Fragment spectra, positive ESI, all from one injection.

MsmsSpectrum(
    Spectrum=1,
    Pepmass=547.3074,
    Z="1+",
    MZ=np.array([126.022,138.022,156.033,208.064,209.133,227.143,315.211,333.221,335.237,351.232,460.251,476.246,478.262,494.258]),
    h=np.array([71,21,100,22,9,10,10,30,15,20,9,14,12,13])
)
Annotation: Not annotated. tR 3.3 min.

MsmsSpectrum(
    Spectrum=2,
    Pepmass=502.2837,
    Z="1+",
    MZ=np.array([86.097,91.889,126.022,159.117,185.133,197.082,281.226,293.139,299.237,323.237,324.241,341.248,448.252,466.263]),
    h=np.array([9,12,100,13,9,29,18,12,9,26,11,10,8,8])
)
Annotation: Ion C25H44NO7S+, likely [M+H]+ of C25H43NO7S; structure open. tR 3.1 min.
Possible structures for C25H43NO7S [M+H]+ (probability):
- CC(CC(=O)NCCS(=O)(=O)O)C1CCC2C3C(O)C(O)C4CC(O)CCC4(C)C3CCC12C (in silico) (0.15)
- something else (0.85)
Fragment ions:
- 466.263 C25H40NO5S+
- 448.252 C25H38NO4S+
- 341.248 C23H33O2+
- 323.237 C23H31O+
- 299.237 C21H31O+
- 293.139 C16H21O5+
- 197.082 C10H13O4+
- 185.133 C14H17+
- 159.117 C12H15+
- 126.022 C2H8NO3S+
- 86.097 C5H12N+

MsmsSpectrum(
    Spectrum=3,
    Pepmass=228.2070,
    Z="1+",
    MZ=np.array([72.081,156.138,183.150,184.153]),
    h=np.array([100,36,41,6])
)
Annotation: Ion formula C12H26N3O+; adduct and structure open. tR 3.2 min.
Fragment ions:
- 183.150 C10H19N2O+
- 156.138 C9H18NO+
- 72.081 C4H10N+

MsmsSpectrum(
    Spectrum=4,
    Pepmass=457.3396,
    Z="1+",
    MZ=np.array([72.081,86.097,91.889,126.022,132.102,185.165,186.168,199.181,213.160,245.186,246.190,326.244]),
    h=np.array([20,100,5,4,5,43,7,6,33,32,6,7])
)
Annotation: Ion C23H45N4O5+, likely [M+H]+ of C23H44N4O5; structure open. tR 3.2 min.
Fragment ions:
- 326.244 C17H32N3O3+
- 245.186 C12H25N2O3+
- 213.160 C11H21N2O2+
- 199.181 C11H23N2O+
- 185.165 C10H21N2O+
- 132.102 C6H14NO2+
- 86.097 C5H12N+
- 72.081 C4H10N+

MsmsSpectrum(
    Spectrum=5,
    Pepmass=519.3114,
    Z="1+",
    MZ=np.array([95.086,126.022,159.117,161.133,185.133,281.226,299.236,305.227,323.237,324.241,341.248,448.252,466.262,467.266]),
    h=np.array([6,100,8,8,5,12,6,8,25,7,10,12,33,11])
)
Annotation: Ion C25H47N2O7S+, likely [M+NH4]+ of C25H43NO7S; structure open. tR 3.1 min.
Possible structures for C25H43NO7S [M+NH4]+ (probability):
- CC(CC(=O)NCCS(=O)(=O)O)C1CCC2C3C(O)C(O)C4CC(O)CCC4(C)C3CCC12C (in silico) (0.10)
- CC(CC(=O)NCCS(=O)(=O)O)C1CCC2C3C(O)CC4CC(O)CCC4(C)C3CC(O)C12C (0.08)
- something else (0.82)
Fragment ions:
- 466.262 C25H40NO5S+
- 448.252 C25H38NO4S+
- 341.248 C23H33O2+
- 281.226 C21H29+
- 185.133 C14H17+
- 161.133 C12H17+
- 159.117 C12H15+
- 126.022 C2H8NO3S+
- 95.086 C7H11+

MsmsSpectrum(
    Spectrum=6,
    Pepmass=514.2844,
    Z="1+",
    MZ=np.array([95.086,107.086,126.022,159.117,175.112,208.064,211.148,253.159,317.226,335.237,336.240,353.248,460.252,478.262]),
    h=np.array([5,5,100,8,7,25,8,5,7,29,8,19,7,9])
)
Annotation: Ion C26H44NO7S+, likely [M+H]+ of C26H43NO7S; structure open. tR 3.2 min.
Possible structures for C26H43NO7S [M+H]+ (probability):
- 7-oxo-taurodeoxycholate, CC(CCC(=O)NCCS(=O)(=O)O)C1CCC2C3C(=O)CC4CC(O)CCC4(C)C3CC(O)C12C (0.11)
- CC(CCC(=O)NCCS(=O)(=O)O)C1CCC2C3C(=O)C(O)C4CC(O)CCC4(C)C3CCC12C (in silico) (0.06)
- something else (0.83)
Fragment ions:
- 478.262 C26H40NO5S+
- 460.252 C26H38NO4S+
- 353.248 C24H33O2+
- 335.237 C24H31O+
- 317.226 C24H29+
- 253.159 C18H21O+
- 211.148 C16H19+
- 208.064 C7H14NO4S+
- 175.112 C12H15O+
- 159.117 C12H15+
- 126.022 C2H8NO3S+
- 107.086 C8H11+
- 95.086 C7H11+

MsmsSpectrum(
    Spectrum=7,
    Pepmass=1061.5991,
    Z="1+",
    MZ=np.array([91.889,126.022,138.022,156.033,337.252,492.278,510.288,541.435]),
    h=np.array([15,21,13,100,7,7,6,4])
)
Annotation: Unassigned. tR 3.3 min.

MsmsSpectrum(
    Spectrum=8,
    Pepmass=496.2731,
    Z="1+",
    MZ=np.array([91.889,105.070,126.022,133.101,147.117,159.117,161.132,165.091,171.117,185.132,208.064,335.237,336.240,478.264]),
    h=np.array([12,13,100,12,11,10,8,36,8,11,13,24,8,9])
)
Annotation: Ion formula C26H42NO6S+; adduct and structure open. tR 3.1 min.
Fragment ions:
- 478.264 C26H40NO5S+
- 335.237 C24H31O+
- 208.064 C7H14NO4S+
- 185.132 C14H17+
- 171.117 C13H15+
- 165.091 C10H13O2+
- 161.132 C12H17+
- 159.117 C12H15+
- 147.117 C11H15+
- 133.101 C10H13+
- 126.022 C2H8NO3S+
- 105.070 C8H9+

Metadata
Organism or sample type: Mus musculus
Instrument: Q Exactive
Material: feces
Treatment: mono-colonized with Enterococcus faecium
Title: Mono-Colonized GF Reporter Mice
MassIVE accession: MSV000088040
